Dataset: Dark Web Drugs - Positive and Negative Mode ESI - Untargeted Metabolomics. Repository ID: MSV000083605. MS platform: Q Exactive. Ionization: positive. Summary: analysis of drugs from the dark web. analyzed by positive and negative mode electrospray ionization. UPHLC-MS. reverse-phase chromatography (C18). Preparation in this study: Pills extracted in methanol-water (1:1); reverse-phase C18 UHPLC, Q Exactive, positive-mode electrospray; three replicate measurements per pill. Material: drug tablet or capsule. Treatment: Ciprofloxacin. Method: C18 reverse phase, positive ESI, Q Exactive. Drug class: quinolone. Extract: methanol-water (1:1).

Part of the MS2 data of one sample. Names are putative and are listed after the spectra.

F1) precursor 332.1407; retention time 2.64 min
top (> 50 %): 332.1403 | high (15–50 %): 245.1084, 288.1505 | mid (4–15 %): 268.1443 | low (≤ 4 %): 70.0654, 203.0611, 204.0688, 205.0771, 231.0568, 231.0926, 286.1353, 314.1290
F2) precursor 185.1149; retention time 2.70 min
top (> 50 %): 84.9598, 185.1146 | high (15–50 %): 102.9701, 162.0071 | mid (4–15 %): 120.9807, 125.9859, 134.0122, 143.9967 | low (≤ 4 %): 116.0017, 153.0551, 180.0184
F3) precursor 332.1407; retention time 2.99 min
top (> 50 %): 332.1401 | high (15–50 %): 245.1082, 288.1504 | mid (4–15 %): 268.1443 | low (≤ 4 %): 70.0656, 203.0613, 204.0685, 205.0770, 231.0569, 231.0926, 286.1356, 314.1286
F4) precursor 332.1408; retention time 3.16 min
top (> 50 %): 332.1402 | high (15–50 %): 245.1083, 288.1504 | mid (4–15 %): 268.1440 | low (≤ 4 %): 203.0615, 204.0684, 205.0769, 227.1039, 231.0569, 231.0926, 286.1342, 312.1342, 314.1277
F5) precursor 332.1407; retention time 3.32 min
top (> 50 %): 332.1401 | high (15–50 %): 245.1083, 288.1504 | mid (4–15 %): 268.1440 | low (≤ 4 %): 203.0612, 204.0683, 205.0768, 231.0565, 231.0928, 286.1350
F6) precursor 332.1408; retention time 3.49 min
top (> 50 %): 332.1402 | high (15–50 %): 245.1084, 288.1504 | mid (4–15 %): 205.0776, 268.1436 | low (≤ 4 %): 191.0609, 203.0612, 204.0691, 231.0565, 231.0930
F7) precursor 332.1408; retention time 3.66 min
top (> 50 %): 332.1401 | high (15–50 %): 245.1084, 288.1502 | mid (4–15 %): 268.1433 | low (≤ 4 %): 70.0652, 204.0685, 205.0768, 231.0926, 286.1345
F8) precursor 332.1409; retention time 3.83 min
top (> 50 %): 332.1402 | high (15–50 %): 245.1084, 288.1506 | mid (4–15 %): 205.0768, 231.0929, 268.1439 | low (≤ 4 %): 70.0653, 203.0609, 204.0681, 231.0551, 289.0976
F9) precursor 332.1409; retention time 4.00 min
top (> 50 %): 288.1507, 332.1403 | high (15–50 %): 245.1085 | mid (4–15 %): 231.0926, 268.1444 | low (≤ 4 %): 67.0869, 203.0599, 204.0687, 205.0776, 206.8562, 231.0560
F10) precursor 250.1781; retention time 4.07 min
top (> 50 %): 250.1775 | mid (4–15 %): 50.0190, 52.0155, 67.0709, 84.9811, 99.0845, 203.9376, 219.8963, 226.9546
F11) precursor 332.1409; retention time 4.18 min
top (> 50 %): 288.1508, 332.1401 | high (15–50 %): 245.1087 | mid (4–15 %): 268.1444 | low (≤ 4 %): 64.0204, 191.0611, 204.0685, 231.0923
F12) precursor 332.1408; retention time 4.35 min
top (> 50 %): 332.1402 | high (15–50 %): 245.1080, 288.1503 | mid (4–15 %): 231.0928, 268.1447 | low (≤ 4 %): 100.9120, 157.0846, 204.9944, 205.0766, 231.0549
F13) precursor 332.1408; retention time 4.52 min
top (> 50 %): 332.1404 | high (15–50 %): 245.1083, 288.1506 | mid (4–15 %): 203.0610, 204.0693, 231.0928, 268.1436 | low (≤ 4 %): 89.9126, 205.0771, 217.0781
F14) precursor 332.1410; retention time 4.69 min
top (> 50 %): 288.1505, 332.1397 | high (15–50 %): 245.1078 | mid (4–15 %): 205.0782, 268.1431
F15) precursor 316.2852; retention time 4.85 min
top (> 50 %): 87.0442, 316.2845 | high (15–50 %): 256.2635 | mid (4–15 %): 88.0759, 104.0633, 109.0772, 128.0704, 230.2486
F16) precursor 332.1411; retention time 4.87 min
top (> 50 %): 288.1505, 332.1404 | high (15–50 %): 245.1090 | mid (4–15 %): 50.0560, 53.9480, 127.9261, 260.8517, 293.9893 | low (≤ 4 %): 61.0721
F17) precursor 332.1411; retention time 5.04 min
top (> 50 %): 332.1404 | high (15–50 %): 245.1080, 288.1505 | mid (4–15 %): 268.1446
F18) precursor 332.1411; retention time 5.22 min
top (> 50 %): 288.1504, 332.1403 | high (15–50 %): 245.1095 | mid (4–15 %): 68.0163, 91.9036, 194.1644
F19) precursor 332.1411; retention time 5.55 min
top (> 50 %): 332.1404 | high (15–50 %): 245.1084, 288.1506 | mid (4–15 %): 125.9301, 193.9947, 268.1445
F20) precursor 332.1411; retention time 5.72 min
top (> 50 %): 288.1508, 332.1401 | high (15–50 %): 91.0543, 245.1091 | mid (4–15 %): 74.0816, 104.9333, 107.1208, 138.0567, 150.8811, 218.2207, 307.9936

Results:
F1 (332.1407): Ion C17H19FN3O3+, likely [M+H]+ of C17H18FN3O3; structure open. Likely class: Quinolines and derivatives. Estimated probability 1.00.
Fragment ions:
- 205.0771: C11H10FN2O+
- 231.0568: C12H8FN2O2+
- 231.0926: C13H12FN2O+
- 245.1084: C14H14FN2O+ loss of C3H5NO2
- 288.1505: C16H19FN3O+ loss of CO2
- 314.1290: C17H17FN3O2+ loss of H2O
- 332.1403: precursor
F2 (185.1149): Unknown.
F3 (332.1407): Ion C17H19FN3O3+, likely [M+H]+ of C17H18FN3O3; structure open. Likely class: Quinolines and derivatives.
Fragment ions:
- 203.0613: C11H8FN2O+
- 205.0770: C11H10FN2O+
- 231.0569: C12H8FN2O2+
- 231.0926: C13H12FN2O+
- 245.1082: C14H14FN2O+ loss of C3H5NO2
- 288.1504: C16H19FN3O+ loss of CO2
- 332.1401: precursor
F4 (332.1408): Ion C17H19FN3O3+, likely [M+H]+ of C17H18FN3O3; structure open. Likely class: Quinolines and derivatives.
Fragment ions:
- 203.0615: C11H8FN2O+
- 205.0769: C11H10FN2O+
- 231.0569: C12H8FN2O2+
- 231.0926: C13H12FN2O+
- 245.1083: C14H14FN2O+ loss of C3H5NO2
- 268.1440: C16H18N3O+ loss of CHFO2
- 288.1504: C16H19FN3O+ loss of CO2
- 332.1402: precursor
F5 (332.1407): Ion C17H19FN3O3+, likely [M+H]+ of C17H18FN3O3; structure open. Likely class: Quinolines and derivatives.
Fragment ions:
- 231.0565: C12H8FN2O2+
- 231.0928: C13H12FN2O+
- 245.1083: C14H14FN2O+ loss of C3H5NO2
- 268.1440: C16H18N3O+ loss of CHFO2
- 288.1504: C16H19FN3O+ loss of CO2
- 332.1401: precursor
F6 (332.1408): Ion C17H19FN3O3+, likely [M+H]+ of C17H18FN3O3; structure open. Likely class: Quinolines and derivatives.
Fragment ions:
- 203.0612: C11H8FN2O+
- 205.0776: C11H10FN2O+
- 231.0565: C12H8FN2O2+
- 231.0930: C13H12FN2O+
- 245.1084: C14H14FN2O+ loss of C3H5NO2
- 268.1436: C16H18N3O+ loss of CHFO2
- 288.1504: C16H19FN3O+ loss of CO2
- 332.1402: precursor
F7 (332.1408): Ion C17H19FN3O3+, likely [M+H]+ of C17H18FN3O3; structure open. Likely class: Quinolines and derivatives. Estimated probability 1.00.
Fragment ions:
- 231.0926: C13H12FN2O+
- 245.1084: C14H14FN2O+ loss of C3H5NO2
- 268.1433: C16H18N3O+ loss of CHFO2
- 288.1502: C16H19FN3O+ loss of CO2
- 332.1401: precursor
F8 (332.1409): Ion C17H19FN3O3+, likely [M+H]+ of C17H18FN3O3; structure open. Likely class: Quinolines and derivatives.
Fragment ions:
- 70.0653: C4H8N+
- 231.0929: C13H12FN2O+
- 245.1084: C14H14FN2O+ loss of C3H5NO2
- 268.1439: C16H18N3O+ loss of CHFO2
- 288.1506: C16H19FN3O+ loss of CO2
- 332.1402: precursor
F9 (332.1409): Ion C17H19FN3O3+, likely [M+H]+ of C17H18FN3O3; structure open. Likely class: Quinolines and derivatives. Estimated probability 1.00.
Fragment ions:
- 205.0776: C11H10FN2O+
- 231.0560: C12H8FN2O2+
- 231.0926: C13H12FN2O+
- 245.1085: C14H14FN2O+ loss of C3H5NO2
- 288.1507: C16H19FN3O+ loss of CO2
- 332.1403: precursor
F10 (250.1781): Unassigned.
F11 (332.1409): Ion C17H19FN3O3+, likely [M+H]+ of C17H18FN3O3; structure open. Likely class: Quinolines and derivatives.
Fragment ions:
- 191.0611: C10H8FN2O+
- 245.1087: C14H14FN2O+ loss of C3H5NO2
- 288.1508: C16H19FN3O+ loss of CO2
- 332.1401: precursor
F12 (332.1408): Ion C17H19FN3O3+, likely [M+H]+ of C17H18FN3O3; structure open. Likely class: Quinolines and derivatives. Estimated probability 0.98.
Fragment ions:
- 231.0928: C13H12FN2O+
- 288.1503: C16H19FN3O+ loss of CO2
- 332.1402: precursor
F13 (332.1408): Ion C17H19FN3O3+, likely [M+H]+ of C17H18FN3O3; structure open. Likely class: Quinolines and derivatives. Estimated probability 0.99.
Fragment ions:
- 204.0693: C11H9FN2O+•
- 205.0771: C11H10FN2O+
- 231.0928: C13H12FN2O+
- 245.1083: C14H14FN2O+ loss of C3H5NO2
- 268.1436: C16H18N3O+ loss of CHFO2
- 288.1506: C16H19FN3O+ loss of CO2
- 332.1404: precursor
F14 (332.1410): Ion C17H19FN3O3+, likely [M+H]+ of C17H18FN3O3; structure open. Likely class: Quinolines and derivatives. Estimated probability 0.99.
Fragment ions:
- 268.1431: C16H18N3O+ loss of CHFO2
- 288.1505: C16H19FN3O+ loss of CO2
- 332.1397: precursor
F15 (316.2852): Ion C18H38NO3+, likely [M+H]+ of C18H37NO3; structure open. Estimated probability 0.80.
Fragment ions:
- 87.0442: C4H7O2+
- 88.0759: C4H10NO+
- 128.0704: C6H10NO2+
- 230.2486: C14H32NO+ loss of C4H6O2
- 256.2635: C16H34NO+ loss of C2H4O2
- 316.2845: precursor
Structure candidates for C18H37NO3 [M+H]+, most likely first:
- 0.51 2-[dodecyl(2-hydroxyethyl)amino]ethyl acetate, CCCCCCCCCCCCN(CCO)CCOC(C)=O
- 0.49 something else
F16 (332.1411): Ion C17H19FN3O3+, likely [M+H]+ of C17H18FN3O3; structure open. Likely class: Quinolines and derivatives.
Fragment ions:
- 245.1090: C14H14FN2O+ loss of C3H5NO2
- 288.1505: C16H19FN3O+ loss of CO2
- 332.1404: precursor
F17 (332.1411): Ion C17H19FN3O3+, likely [M+H]+ of C17H18FN3O3; structure open. Likely class: Quinolines and derivatives. Estimated probability 0.98.
Fragment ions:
- 288.1505: C16H19FN3O+ loss of CO2
- 332.1404: precursor
F18 (332.1411): Ion C17H19FN3O3+, likely [M+H]+ of C17H18FN3O3; structure open. Likely class: Quinolines and derivatives.
Fragment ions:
- 288.1504: C16H19FN3O+ loss of CO2
- 332.1403: precursor
F19 (332.1411): Ion C17H19FN3O3+, likely [M+H]+ of C17H18FN3O3; structure open. Likely class: Quinolines and derivatives.
Fragment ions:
- 245.1084: C14H14FN2O+ loss of C3H5NO2
- 288.1506: C16H19FN3O+ loss of CO2
- 332.1404: precursor
F20 (332.1411): Ion C17H19FN3O3+, likely [M+H]+ of C17H18FN3O3; structure open. Likely class: Quinolines and derivatives. Estimated probability 0.96.
Fragment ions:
- 138.0567: C4H9FNO3+
- 245.1091: C14H14FN2O+ loss of C3H5NO2
- 288.1508: C16H19FN3O+ loss of CO2
- 332.1401: precursor
